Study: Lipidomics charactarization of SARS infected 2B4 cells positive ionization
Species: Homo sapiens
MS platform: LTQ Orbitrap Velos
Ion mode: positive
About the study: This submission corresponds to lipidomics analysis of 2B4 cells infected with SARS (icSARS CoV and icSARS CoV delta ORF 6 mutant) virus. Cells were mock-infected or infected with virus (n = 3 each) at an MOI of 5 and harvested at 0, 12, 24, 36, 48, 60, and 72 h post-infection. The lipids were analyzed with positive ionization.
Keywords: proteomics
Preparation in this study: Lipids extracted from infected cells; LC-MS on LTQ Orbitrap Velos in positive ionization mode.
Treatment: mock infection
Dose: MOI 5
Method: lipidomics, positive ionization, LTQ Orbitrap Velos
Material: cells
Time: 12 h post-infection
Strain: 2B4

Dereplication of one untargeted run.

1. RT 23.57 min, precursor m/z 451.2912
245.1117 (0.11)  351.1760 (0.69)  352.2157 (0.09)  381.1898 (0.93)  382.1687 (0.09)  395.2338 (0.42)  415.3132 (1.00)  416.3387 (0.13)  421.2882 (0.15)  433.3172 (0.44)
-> Unassigned.

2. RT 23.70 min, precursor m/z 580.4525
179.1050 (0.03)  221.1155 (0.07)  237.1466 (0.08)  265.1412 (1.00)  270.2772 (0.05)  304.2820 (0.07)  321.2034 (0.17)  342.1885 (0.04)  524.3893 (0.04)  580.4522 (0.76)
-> Level 4: C34H58O6 | [M+NH4]+.
Assigned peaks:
580.4522 precursor
321.2034 C19H29O4+
304.2820 C17H38NO3+
270.2772 C17H36NO+
265.1412 C15H21O4+
237.1466 C14H21O3+
221.1155 C13H17O3+

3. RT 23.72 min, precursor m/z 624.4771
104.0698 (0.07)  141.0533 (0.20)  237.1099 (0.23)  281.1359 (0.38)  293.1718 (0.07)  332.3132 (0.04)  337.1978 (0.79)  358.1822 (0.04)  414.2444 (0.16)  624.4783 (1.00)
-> Best formula C36H65NO7 as [M+H]+; not identified further.
Assigned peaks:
624.4783 precursor
414.2444 C21H36NO7+
358.1822 C17H28NO7+
337.1978 C19H29O5+
332.3132 C19H42NO3+
293.1718 C17H25O4+
281.1359 C15H21O5+
237.1099 C13H17O4+
141.0533 C7H9O3+
104.0698 C4H10NO2+
